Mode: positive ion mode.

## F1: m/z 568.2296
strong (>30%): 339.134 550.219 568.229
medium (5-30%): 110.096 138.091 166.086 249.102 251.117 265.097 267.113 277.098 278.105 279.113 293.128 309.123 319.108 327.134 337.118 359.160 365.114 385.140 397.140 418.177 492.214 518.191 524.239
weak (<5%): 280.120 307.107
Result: Ion C29H34N3O9+, likely [M+H]+ of C29H33N3O9; structure open. Likely class: Tetrapyrroles and derivatives. Eluted at 550 s.
Fragment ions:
110.096: C7H12N+
138.091: C8H12NO+
166.086: C9H12NO2+
249.102: C16H13N2O+
251.117: C16H15N2O+
265.097: C16H13N2O2+
267.113: C16H15N2O2+
277.098: C17H13N2O2+
279.113: C17H15N2O2+
293.128: C18H17N2O2+
307.107: C18H15N2O3+
309.123: C18H17N2O3+
319.108: C19H15N2O3+
327.134: C18H19N2O4+
337.118: C19H17N2O4+
339.134: C19H19N2O4+
359.160: C19H23N2O5+
365.114: C20H17N2O5+
385.140: C20H21N2O6+
397.140: C21H21N2O6+
418.177: C24H24N3O4+
492.214: C27H30N3O6+ (C2H4O3 lost)
518.191: C28H28N3O7+ (CH6O2 lost)
524.239: C28H34N3O7+ (CO2 lost)
550.219: C29H32N3O8+ (H2O lost)
568.229: C29H34N3O9+ precursor

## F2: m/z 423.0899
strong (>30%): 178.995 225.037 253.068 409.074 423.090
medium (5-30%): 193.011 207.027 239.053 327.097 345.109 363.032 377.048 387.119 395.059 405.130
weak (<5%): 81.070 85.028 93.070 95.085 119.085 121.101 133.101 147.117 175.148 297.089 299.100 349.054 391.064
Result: Ion C17H20NaO11+, likely [M+Na]+ of C17H20O11; structure open. Likely class: Carboxylic acids and derivatives. Eluted at 551 s.
Fragment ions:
178.995: C6H4NaO5+
193.011: C7H6NaO5+
207.027: C8H8NaO5+
225.037: C8H10NaO6+
239.053: C9H12NaO6+
253.068: C10H14NaO6+
349.054: C14H14NaO9+ (C3H6O2 lost)
363.032: C14H12NaO10+ (C3H8O lost)
377.048: C15H14NaO10+ (C2H6O lost)
391.064: C16H16NaO10+ (CH4O lost)
395.059: C15H16NaO11+ (C2H4 lost)
409.074: C16H18NaO11+ (CH2 lost)
423.090: C17H20NaO11+ precursor

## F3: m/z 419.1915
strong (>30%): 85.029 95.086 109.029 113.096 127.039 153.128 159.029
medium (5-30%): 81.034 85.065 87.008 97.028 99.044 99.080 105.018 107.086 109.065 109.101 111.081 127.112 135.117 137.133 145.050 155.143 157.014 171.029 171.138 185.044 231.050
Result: Composition C19H31O10+; not identified further. Eluted at 552 s.
Fragment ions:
81.034: C5H5O+
85.029: C4H5O2+
85.065: C5H9O+
87.008: C3H3O3+
95.086: C7H11+
97.028: C5H5O2+
99.044: C5H7O2+
99.080: C6H11O+
105.018: C3H5O4+
107.086: C8H11+
109.029: C6H5O2+
109.065: C7H9O+
109.101: C8H13+
111.081: C7H11O+
113.096: C7H13O+
127.039: C6H7O3+
127.112: C8H15O+
135.117: C10H15+
137.133: C10H17+
145.050: C6H9O4+
153.128: C10H17O+
155.143: C10H19O+
157.014: C6H5O5+
159.029: C6H7O5+
171.029: C7H7O5+
171.138: C10H19O2+
185.044: C8H9O5+
231.050: C9H11O7+

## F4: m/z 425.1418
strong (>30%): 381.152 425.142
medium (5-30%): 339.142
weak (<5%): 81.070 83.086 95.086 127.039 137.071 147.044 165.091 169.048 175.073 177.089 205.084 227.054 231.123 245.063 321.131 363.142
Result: Ion C18H26NaO10+, likely [M+Na]+ of C18H26O10; structure open. Eluted at 554 s.
Fragment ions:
177.089: C9H14NaO2+
339.142: C15H24NaO7+ (C3H2O3 lost)
381.152: C17H26NaO8+ (CO2 lost)
425.142: C18H26NaO10+ precursor

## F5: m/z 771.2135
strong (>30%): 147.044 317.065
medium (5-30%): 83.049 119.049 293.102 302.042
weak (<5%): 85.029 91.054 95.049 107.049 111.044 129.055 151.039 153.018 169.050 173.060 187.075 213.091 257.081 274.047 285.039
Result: Composition C37H39O18+; not identified further. Likely class: Flavonoids. Eluted at 554 s.
Fragment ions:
83.049: C5H7O+
111.044: C6H7O2+
119.049: C8H7O+
147.044: C9H7O2+
293.102: C15H17O6+
317.065: C16H13O7+

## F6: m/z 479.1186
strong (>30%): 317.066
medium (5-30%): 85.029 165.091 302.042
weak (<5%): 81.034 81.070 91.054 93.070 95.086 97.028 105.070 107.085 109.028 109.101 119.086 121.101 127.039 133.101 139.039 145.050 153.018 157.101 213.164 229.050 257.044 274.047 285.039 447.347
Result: Putatively Isorhamnetin-3-O-glucoside (C22H22O12, [M+H]+): COc1cc(-c2oc3cc(O)cc(O)c3c(=O)c2OC2OC(CO)C(O)C(O)C2O)ccc1O A positional isomer or stereoisomer could give the same spectrum. Class: Phenylpropanoids and polyketides / Flavonoids. Eluted at 555 s.
Fragment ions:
85.029: C4H5O2+
97.028: C5H5O2+
153.018: C7H5O4+
229.050: C13H9O4+
257.044: C14H9O5+
285.039: C15H9O6+
302.042: C15H10O7+•
317.066: C16H13O7+

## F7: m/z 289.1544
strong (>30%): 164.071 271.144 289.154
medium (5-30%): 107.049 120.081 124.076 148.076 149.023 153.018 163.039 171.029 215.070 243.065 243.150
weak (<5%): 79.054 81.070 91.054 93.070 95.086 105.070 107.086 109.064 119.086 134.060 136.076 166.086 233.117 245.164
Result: Composition C16H21N2O3+; not identified further. Eluted at 555 s.
Fragment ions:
81.070: C6H9+
91.054: C7H7+
107.049: C7H7O+
107.086: C8H11+
120.081: C8H10N+
124.076: C7H10NO+
136.076: C8H10NO+
148.076: C9H10NO+
149.023: C8H5O3+
163.039: C9H7O3+
164.071: C9H10NO2+
215.070: C13H11O3+ (C3H10N2 lost)
243.150: C15H19N2O+ (CH2O2 lost)
271.144: C16H19N2O2+ (H2O lost)
289.154: C16H21N2O3+ precursor

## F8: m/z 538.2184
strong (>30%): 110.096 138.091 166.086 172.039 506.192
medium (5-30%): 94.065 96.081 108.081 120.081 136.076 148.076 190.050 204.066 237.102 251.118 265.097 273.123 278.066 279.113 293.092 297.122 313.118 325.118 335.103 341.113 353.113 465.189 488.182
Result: Ion C28H32N3O8+, likely [M+H]+ of C28H31N3O8; structure open. Eluted at 556 s.
Fragment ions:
94.065: C6H8N+
96.081: C6H10N+
108.081: C7H10N+
110.096: C7H12N+
120.081: C8H10N+
136.076: C8H10NO+
138.091: C8H12NO+
148.076: C9H10NO+
166.086: C9H12NO2+
172.039: C10H6NO2+
190.050: C10H8NO3+
204.066: C11H10NO3+
237.102: C15H13N2O+
251.118: C16H15N2O+
265.097: C16H13N2O2+
273.123: C15H17N2O3+
278.066: C13H12NO6+
279.113: C17H15N2O2+
293.092: C17H13N2O3+
297.122: C17H17N2O3+
313.118: C17H17N2O4+
325.118: C18H17N2O4+
335.103: C19H15N2O4+
341.113: C18H17N2O5+
353.113: C19H17N2O5+
488.182: C27H26N3O6+ (CH6O2 lost)
506.192: C27H28N3O7+ (CH4O lost)

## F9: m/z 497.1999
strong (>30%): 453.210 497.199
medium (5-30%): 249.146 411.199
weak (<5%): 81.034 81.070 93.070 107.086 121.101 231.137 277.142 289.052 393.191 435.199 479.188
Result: Ion C22H34NaO11+, likely [M+Na]+ of C22H34O11; structure open. Eluted at 558 s.
Fragment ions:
249.146: C13H22NaO3+
411.199: C19H32NaO8+ (C3H2O3 lost)
453.210: C21H34NaO9+ (CO2 lost)
497.199: C22H34NaO11+ precursor

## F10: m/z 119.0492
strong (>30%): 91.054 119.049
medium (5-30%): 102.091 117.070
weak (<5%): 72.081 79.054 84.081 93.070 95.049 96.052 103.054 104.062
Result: Composition C8H7O+; not identified further. Eluted at 558 s.
Fragment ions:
91.054: C7H7+ (CO lost)
119.049: C8H7O+ precursor
Candidates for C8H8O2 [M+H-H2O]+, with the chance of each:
Phenylacetic acid, O=C(O)Cc1ccccc1, p=0.25
none of these, p=0.75

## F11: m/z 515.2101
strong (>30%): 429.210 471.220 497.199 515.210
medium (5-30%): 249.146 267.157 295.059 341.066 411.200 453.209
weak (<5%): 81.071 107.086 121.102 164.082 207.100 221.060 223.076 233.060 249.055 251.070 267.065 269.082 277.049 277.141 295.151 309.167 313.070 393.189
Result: Ion C22H36NaO12+, likely [M+Na]+ of C22H36O12; structure open. Eluted at 559 s.
Fragment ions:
207.100: C10H16NaO3+
221.060: C15H9O2+
223.076: C15H11O2+
249.055: C16H9O3+
249.146: C13H22NaO3+
251.070: C16H11O3+
267.065: C16H11O4+
267.157: C13H24NaO4+
277.049: C17H9O4+
295.151: C14H24NaO5+
429.210: C19H34NaO9+ (C3H2O3 lost)
453.209: C21H34NaO9+ (CH2O3 lost)
471.220: C21H36NaO10+ (CO2 lost)
497.199: C22H34NaO11+ (H2O lost)
515.210: C22H36NaO12+ precursor

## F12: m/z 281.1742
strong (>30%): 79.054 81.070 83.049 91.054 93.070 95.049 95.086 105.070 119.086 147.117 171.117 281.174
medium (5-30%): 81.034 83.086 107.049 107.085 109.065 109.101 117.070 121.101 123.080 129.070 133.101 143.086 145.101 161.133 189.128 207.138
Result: Composition C16H25O4+; not identified further. Eluted at 561 s.
Fragment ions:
79.054: C6H7+
81.034: C5H5O+
81.070: C6H9+
83.049: C5H7O+
83.086: C6H11+
91.054: C7H7+
93.070: C7H9+
95.049: C6H7O+
95.086: C7H11+
105.070: C8H9+
107.049: C7H7O+
107.085: C8H11+
109.065: C7H9O+
109.101: C8H13+
117.070: C9H9+
119.086: C9H11+
121.101: C9H13+
123.080: C8H11O+
129.070: C10H9+
133.101: C10H13+
143.086: C11H11+
145.101: C11H13+
147.117: C11H15+
161.133: C12H17+
171.117: C13H15+
189.128: C13H17O+ (C3H8O3 lost)
207.138: C13H19O2+ (C3H6O2 lost)
281.174: C16H25O4+ precursor

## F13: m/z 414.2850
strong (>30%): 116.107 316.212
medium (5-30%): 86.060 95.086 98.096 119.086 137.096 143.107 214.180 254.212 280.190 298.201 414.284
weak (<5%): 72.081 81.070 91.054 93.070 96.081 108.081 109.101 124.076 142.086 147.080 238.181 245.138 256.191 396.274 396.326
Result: Best ion formula, uncertain: C22H40NO6+. Eluted at 561 s.
Fragment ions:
86.060: C4H8NO+
91.054: C7H7+
95.086: C7H11+
98.096: C6H12N+
116.107: C6H14NO+
119.086: C9H11+
137.096: C9H13O+
143.107: C8H15O2+
214.180: C12H24NO2+
254.212: C15H28NO2+
280.190: C16H26NO3+
298.201: C16H28NO4+
316.212: C16H30NO5+ (C6H10O lost)
414.284: C22H40NO6+ precursor

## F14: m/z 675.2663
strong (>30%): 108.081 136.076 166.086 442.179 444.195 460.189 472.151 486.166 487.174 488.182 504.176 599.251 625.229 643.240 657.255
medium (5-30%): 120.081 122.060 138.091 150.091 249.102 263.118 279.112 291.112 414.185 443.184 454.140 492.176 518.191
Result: Ion C35H39N4O10+, likely [M+H]+ of C35H38N4O10; structure open. Likely class: Tetrapyrroles and derivatives. Eluted at 562 s.
Fragment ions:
108.081: C7H10N+
120.081: C8H10N+
122.060: C7H8NO+
136.076: C8H10NO+
138.091: C8H12NO+
150.091: C9H12NO+
166.086: C9H12NO2+
249.102: C16H13N2O+
263.118: C17H15N2O+
279.112: C17H15N2O2+
291.112: C18H15N2O2+
414.185: C30H24NO+
442.179: C28H26O5+•
444.195: C31H26NO2+
454.140: C26H20N3O5+
472.151: C26H22N3O6+
486.166: C27H24N3O6+
488.182: C27H26N3O6+
492.176: C26H26N3O7+
504.176: C27H26N3O7+
518.191: C28H28N3O7+
599.251: C33H35N4O7+ (C2H4O3 lost)
625.229: C34H33N4O8+ (CH6O2 lost)
643.240: C34H35N4O9+ (CH4O lost)
657.255: C35H37N4O9+ (H2O lost)

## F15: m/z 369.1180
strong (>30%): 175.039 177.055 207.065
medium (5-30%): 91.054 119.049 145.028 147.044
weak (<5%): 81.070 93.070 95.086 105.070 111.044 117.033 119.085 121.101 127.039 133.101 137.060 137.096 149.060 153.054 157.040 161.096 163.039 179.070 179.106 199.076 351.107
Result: Composition C17H21O9+; not identified further. Likely class: Cinnamic acids and derivatives. Eluted at 563 s.
Fragment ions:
91.054: C7H7+
119.049: C8H7O+
145.028: C9H5O2+
147.044: C9H7O2+
175.039: C10H7O3+
177.055: C10H9O3+
207.065: C11H11O4+

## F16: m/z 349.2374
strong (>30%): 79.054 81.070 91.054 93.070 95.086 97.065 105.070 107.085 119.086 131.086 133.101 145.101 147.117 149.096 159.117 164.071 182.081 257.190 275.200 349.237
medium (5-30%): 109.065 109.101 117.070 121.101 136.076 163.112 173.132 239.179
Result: Composition C21H33O4+; not identified further. Eluted at 564 s.
Fragment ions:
79.054: C6H7+
81.070: C6H9+
91.054: C7H7+
93.070: C7H9+
95.086: C7H11+
97.065: C6H9O+
105.070: C8H9+
107.085: C8H11+
109.065: C7H9O+
109.101: C8H13+
117.070: C9H9+
119.086: C9H11+
121.101: C9H13+
131.086: C10H11+
133.101: C10H13+
145.101: C11H13+
147.117: C11H15+
149.096: C10H13O+
159.117: C12H15+
163.112: C11H15O+
173.132: C13H17+
239.179: C18H23+
257.190: C18H25O+ (C3H8O3 lost)
275.200: C18H27O2+ (C3H6O2 lost)
349.237: C21H33O4+ precursor
Candidates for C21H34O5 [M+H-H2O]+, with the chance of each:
CCC=CCC1C(=O)C=CC1CCCCCCCC(=O)OCC(O)CO, p=0.38
none of these, p=0.62

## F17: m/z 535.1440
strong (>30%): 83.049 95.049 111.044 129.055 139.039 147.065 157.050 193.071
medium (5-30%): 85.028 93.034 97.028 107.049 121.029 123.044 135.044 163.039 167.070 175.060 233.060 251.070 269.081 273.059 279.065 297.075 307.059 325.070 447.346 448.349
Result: Ion C25H27O13+, likely [M+H]+ of C25H26O13; structure open. Eluted at 565 s.
Fragment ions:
83.049: C5H7O+
85.028: C4H5O2+
93.034: C6H5O+
95.049: C6H7O+
97.028: C5H5O2+
107.049: C7H7O+
111.044: C6H7O2+
121.029: C7H5O2+
123.044: C7H7O2+
129.055: C6H9O3+
135.044: C8H7O2+
139.039: C7H7O3+
147.065: C6H11O4+
157.050: C7H9O4+
163.039: C9H7O3+
167.070: C9H11O3+
175.060: C7H11O5+
193.071: C7H13O6+
233.060: C16H9O2+
251.070: C16H11O3+
269.081: C16H13O4+
279.065: C17H11O4+
297.075: C17H13O5+
307.059: C18H11O5+
325.070: C18H13O6+

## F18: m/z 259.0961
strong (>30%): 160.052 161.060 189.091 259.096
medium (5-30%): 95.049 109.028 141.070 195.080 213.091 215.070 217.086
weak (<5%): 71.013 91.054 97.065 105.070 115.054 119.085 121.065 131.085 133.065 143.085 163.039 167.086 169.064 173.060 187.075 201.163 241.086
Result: Composition C15H15O4+; not identified further. Eluted at 571 s.
Fragment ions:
91.054: C7H7+
95.049: C6H7O+
109.028: C6H5O2+
115.054: C9H7+
133.065: C9H9O+
141.070: C11H9+
143.085: C11H11+
160.052: C10H8O2+•
161.060: C10H9O2+ (C5H6O2 lost)
163.039: C9H7O3+ (C6H8O lost)
189.091: C12H13O2+ (C3H2O2 lost)
195.080: C14H11O+ (CH2O2 + H2O lost)
213.091: C14H13O2+ (CH2O2 lost)
215.070: C13H11O3+ (C2H4O lost)
217.086: C13H13O3+ (C2H2O lost)
259.096: C15H15O4+ precursor

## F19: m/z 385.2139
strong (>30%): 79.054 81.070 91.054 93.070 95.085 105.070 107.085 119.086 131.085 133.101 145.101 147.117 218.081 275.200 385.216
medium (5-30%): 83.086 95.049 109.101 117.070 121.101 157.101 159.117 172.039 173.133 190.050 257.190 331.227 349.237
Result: Best ion formula, uncertain: C22H34KO3+. Another ion of the same compound would help confirm this. Eluted at 571 s.
Fragment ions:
79.054: C6H7+
81.070: C6H9+
83.086: C6H11+
91.054: C7H7+
93.070: C7H9+
95.049: C6H7O+
95.085: C7H11+
105.070: C8H9+
107.085: C8H11+
109.101: C8H13+
117.070: C9H9+
119.086: C9H11+
121.101: C9H13+
131.085: C10H11+
133.101: C10H13+
145.101: C11H13+
147.117: C11H15+
157.101: C12H13+
159.117: C12H15+
173.133: C13H17+
257.190: C18H25O+
275.200: C18H27O2+
331.227: C21H31O3+ (CH3K lost)
385.216: C22H34KO3+ precursor

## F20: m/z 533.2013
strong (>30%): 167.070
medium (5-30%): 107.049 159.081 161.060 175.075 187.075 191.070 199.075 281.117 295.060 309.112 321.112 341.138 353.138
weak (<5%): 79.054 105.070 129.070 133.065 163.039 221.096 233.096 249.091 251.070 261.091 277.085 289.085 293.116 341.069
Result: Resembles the [M+H-H2O]+ spectrum of Dehydrodiconiferyl alcohol 4-O-beta-D-glucopyranoside (COc1cc(C2Oc3c(OC)cc(C=CCO)cc3C2CO)ccc1OC1OC(CO)C(O)C(O)C1O, m/z 503.1912); the precursor differs by +CH2O. Ion formula C27H33O11+. The formula is firmer than the structure. Eluted at 573 s.
Fragment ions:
105.070: C8H9+
129.070: C10H9+
133.065: C9H9O+
159.081: C11H11O+
161.060: C10H9O2+
167.070: C9H11O3+
175.075: C11H11O2+
187.075: C12H11O2+
191.070: C11H11O3+
199.075: C13H11O2+
221.096: C16H13O+
233.096: C17H13O+
249.091: C17H13O2+
261.091: C18H13O2+
277.085: C18H13O3+
281.117: C18H17O3+
289.085: C19H13O3+
293.116: C19H17O3+
309.112: C19H17O4+
321.112: C20H17O4+
341.138: C20H21O5+
353.138: C21H21O5+

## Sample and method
Source: Solanum lycopersicum
Instrument: Q Exactive
Sample: method: Scherzo column, positive ESI, Q Exactive; material: Seedling; time: 3 days post planting; extract: methanol-water (1:1)
Study: Tomato Endophyte Positive Mode
